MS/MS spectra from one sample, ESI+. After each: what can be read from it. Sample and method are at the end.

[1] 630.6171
> 140.9670 2
> 252.2682 11 C17H34N+
> 264.2684 100 C18H34N+
> 282.2789 21 C18H36NO+
> 612.6082 5 C42H78NO+
> 630.6221 5 precursor
Result: Ion formula C42H80NO2+; adduct and structure open. Class: Sphingolipids. (p = 1.00). tR 23.5 min.

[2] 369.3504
> 95.0853 5 C7H11+
> 109.1011 6 C8H13+
> 135.1169 11 C10H15+
> 147.1168 15 C11H15+
> 149.1325 5 C11H17+
> 161.1325 14 C12H17+
> 175.1481 6 C13H19+
> 189.1639 5 C14H21+
> 215.1794 5 C16H23+
> 233.2266 5 C17H29+
> 243.2107 7 C18H27+
> 257.2263 5 C19H29+
> 259.2421 6 C19H31+
> 369.3516 100 precursor
Result: Ion formula C27H45+; adduct and structure open. Class: Steroids and steroid derivatives. (p = 1.00). tR 28.0 min.

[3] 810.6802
> 146.9820 7
> 184.0730 40
> 250.2525 11 C17H32N+
> 262.2528 100 C18H32N+
> 263.2584 5
> 264.2688 36 C18H34N+
> 280.2645 14 C18H34NO+
> 282.2771 6
> 418.3366 5
> 612.6042 5
> 626.5844 19
> 627.5879 47
> 750.5808 6
> 751.5865 16
Result: HexCer 42:2;O2, C48H91NO8, [M+H]+; hexosylceramide by its class-specific fragments. tR 23.6 min.

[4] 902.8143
> 95.0853 13 C7H11+
> 97.1009 5 C7H13+
> 109.1010 10 C8H13+
> 121.1011 8 C9H13+
> 123.1166 5 C9H15+
> 135.1168 9 C10H15+
> 149.1324 4
> 247.2421 5 C18H31+
> 263.2372 4 C18H31O+
> 265.2525 16 C18H33O+
> 339.2902 4 C21H39O3+
> 601.5193 28 C39H69O4+
> 603.5343 100 C39H71O4+
> 605.5505 29 C39H73O4+
Result: [M+NH4]+ of TG 54:3, C57H104O6 (rule-based lipid annotation). tR 28.2 min.

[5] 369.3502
> 95.0853 5 C7H11+
> 109.1010 7 C8H13+
> 135.1168 12 C10H15+
> 147.1168 15 C11H15+
> 149.1324 6 C11H17+
> 161.1325 14 C12H17+
> 175.1481 6 C13H19+
> 189.1639 5 C14H21+
> 215.1794 6 C16H23+
> 243.2106 6 C18H27+
> 257.2263 5 C19H29+
> 259.2421 5 C19H31+
> 287.2730 5 C21H35+
> 369.3516 100 precursor
Result: Ion formula C27H45+; adduct and structure open. Class: Steroids and steroid derivatives. (p = 1.00). tR 28.1 min.

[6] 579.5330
> 95.0852 27 C7H11+
> 97.1009 13 C7H13+
> 109.1010 22 C8H13+
> 111.1167 7 C8H15+
> 123.1167 14 C9H15+
> 125.1325 2 C9H17+
> 137.1323 7 C10H17+
> 151.1481 3 C11H19+
> 165.1639 2 C12H21+
> 221.2261 2 C16H29+
> 239.2367 12 C16H31O+
> 249.2573 2 C18H33+
> 267.2680 8 C18H35O+
> 579.5342 100 precursor
Result: Ion formula C37H71O4+; adduct and structure open. Class: Glycerolipids. (p = 1.00). tR 24.1 min.

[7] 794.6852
> 252.2683 11 C17H34N+
> 264.2683 100 C18H34N+
> 282.2789 10 C18H36NO+
> 368.3886 2
> 614.6222 3
> 616.6387 4 C42H82NO+
> 632.6335 3
Result: Ion C48H92NO7+, likely [M+H-H2O]+ of C48H93NO8; structure open. Class: Sphingolipids. (p = 0.99). tR 24.4 min.

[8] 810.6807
> 146.9818 17
> 184.0732 7
> 250.2527 4 C17H32N+
> 252.2693 10 C17H34N+
> 262.2526 24 C18H32N+
> 263.2556 20
> 264.2687 100 C18H34N+
> 282.2794 13 C18H36NO+
> 612.6096 4 C42H78NO+
> 626.5835 28
> 627.5875 100
> 630.6165 10 C42H80NO2+
> 750.5771 9
> 751.5815 47
Result: [M+H]+ of HexCer 18:1;O2/24:1, C48H91NO8 (rule-based lipid annotation). tR 23.4 min.

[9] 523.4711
> 95.0852 62 C7H11+
> 97.1009 13 C7H13+
> 109.1010 43 C8H13+
> 111.1166 10 C8H15+
> 123.1167 26 C9H15+
> 125.1323 6 C9H17+
> 137.1325 11 C10H17+
> 151.1480 5 C11H19+
> 165.1634 2
> 207.2107 7 C15H27+
> 225.2212 36 C15H29O+
> 523.4714 100 precursor
Result: Ion formula C33H63O4+; adduct and structure open. Class: Glycerolipids. (p = 0.96). tR 27.7 min.

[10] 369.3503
> 95.0854 5 C7H11+
> 109.1011 7 C8H13+
> 135.1170 10 C10H15+
> 147.1169 14 C11H15+
> 149.1326 6 C11H17+
> 161.1326 14 C12H17+
> 175.1482 6 C13H19+
> 189.1640 4 C14H21+
> 215.1794 5 C16H23+
> 243.2108 6 C18H27+
> 257.2263 5 C19H29+
> 259.2421 6 C19H31+
> 287.2733 4 C21H35+
> 369.3518 100 precursor
Result: Ion formula C27H45+; adduct and structure open. Class: Steroids and steroid derivatives. (p = 1.00). tR 27.8 min.

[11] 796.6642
> 236.2374 9 C16H30N+
> 238.2530 5 C16H32N+
> 250.2530 24 C17H32N+
> 252.2685 19 C17H34N+
> 264.2686 100 C18H34N+
> 282.2792 8 C18H36NO+
> 370.3681 2
> 604.6028 4 C40H78NO2+
> 616.6028 16 C41H78NO2+
> 618.6184 7 C41H80NO2+
> 634.6131 4 C41H80NO3+
Result: Level 3: HexCer 18:1;O2/23:1 | C47H89NO8 | [M+H]+. tR 23.7 min.

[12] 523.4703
> 95.0852 59 C7H11+
> 97.1009 12 C7H13+
> 99.0802 1
> 109.1009 42 C8H13+
> 111.1167 10 C8H15+
> 123.1167 23 C9H15+
> 125.1324 5 C9H17+
> 137.1324 12 C10H17+
> 151.1481 5 C11H19+
> 165.1636 2 C12H21+
> 207.2107 7 C15H27+
> 225.2211 36 C15H29O+
> 523.4714 100 precursor
Result: Ion formula C33H63O4+; adduct and structure open. Class: Glycerolipids. (p = 0.96). tR 27.6 min.

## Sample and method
MS platform: LTQ Velos ETD
This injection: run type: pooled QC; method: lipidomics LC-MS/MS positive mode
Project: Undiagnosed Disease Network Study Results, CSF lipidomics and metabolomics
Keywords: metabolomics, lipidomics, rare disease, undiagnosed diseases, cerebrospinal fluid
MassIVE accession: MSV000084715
